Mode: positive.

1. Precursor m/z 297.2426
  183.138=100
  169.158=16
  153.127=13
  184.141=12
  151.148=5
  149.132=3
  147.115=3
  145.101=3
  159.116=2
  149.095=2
The ion is C18H33O3+. Retention time: 9.9 min.
Assigned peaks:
  183.138: C11H19O2+
  169.158: C11H21O+
  153.127: C10H17O+
  151.148: C11H19+

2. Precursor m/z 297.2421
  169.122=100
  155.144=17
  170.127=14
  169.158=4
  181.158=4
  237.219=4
The ion is C18H33O3+. Retention time: 10.4 min.
Assigned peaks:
  169.158: C11H21O+
  169.122: C10H17O2+
  155.144: C10H19O+

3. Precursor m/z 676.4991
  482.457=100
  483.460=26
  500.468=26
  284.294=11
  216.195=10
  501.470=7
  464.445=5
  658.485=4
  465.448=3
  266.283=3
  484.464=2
C36H70NO10+; most likely C36H69NO10 as [M+H]+. No structure assigned. Retention time: 11.7 min.
Candidates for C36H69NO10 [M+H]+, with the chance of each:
  CCCCCCCCCCCCCCCC(O)C(COC1OC(C(=O)O)C(O)C(O)C1O)NC(=O)C(O)CCCCCCCCCC (in silico) 0.19
  other 0.81
Assigned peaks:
  500.468: C30H62NO4+
  482.457: C30H60NO3+
  464.445: C30H58NO2+
  284.294: C18H38NO+

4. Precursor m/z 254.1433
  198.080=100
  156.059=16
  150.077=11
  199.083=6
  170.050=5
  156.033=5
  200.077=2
C11H19N5S, seen as [M+H]+. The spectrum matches Irgarol, CSc1nc(NC2CC2)nc(NC(C)(C)C)n1 (MSI level 2). A positional isomer or stereoisomer could give the same spectrum. (Triazines). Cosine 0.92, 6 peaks. Retention time: 6.7 min.
Assigned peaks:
  198.080: C7H12N5S+ (loss of C4H8)
  170.050: C5H8N5S+ (loss of C6H12)
  156.059: C6H10N3S+ (loss of C5H10N2)
  150.077: C6H8N5+

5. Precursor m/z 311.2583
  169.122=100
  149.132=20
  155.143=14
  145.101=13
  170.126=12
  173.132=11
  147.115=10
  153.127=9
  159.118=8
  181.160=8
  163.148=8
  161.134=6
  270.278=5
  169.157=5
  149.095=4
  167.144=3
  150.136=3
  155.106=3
The ion is C19H35O3+. Retention time: 10.6 min.
Assigned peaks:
  181.160: C12H21O+
  169.122: C10H17O2+
  163.148: C12H19+
  159.118: C12H15+
  155.143: C10H19O+
  153.127: C10H17O+
  149.132: C11H17+
  145.101: C11H13+

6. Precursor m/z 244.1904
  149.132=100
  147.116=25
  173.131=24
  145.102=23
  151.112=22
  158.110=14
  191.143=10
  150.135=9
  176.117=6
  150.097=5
C13H26NO3+; most likely C13H22O3 as [M+NH4]+. No structure assigned. Retention time: 5.6 min.
Assigned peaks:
  191.143: C13H19O+ (loss of 2 H2O + NH3)
  158.110: C12H14+•
  151.112: C10H15O+ (loss of C3H11NO2)
  149.132: C11H17+ (loss of C2H9NO3)
  147.116: C11H15+ (loss of C2H11NO3)
  145.102: C11H13+ (loss of C2H13NO3)

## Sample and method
Source given for the study: environmental samples
Study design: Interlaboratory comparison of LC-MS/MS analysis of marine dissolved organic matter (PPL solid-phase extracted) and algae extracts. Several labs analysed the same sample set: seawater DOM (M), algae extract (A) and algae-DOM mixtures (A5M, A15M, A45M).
Sample metadata: method: laboratory 10; material: algae extract; extract: PPL solid-phase extraction
Project: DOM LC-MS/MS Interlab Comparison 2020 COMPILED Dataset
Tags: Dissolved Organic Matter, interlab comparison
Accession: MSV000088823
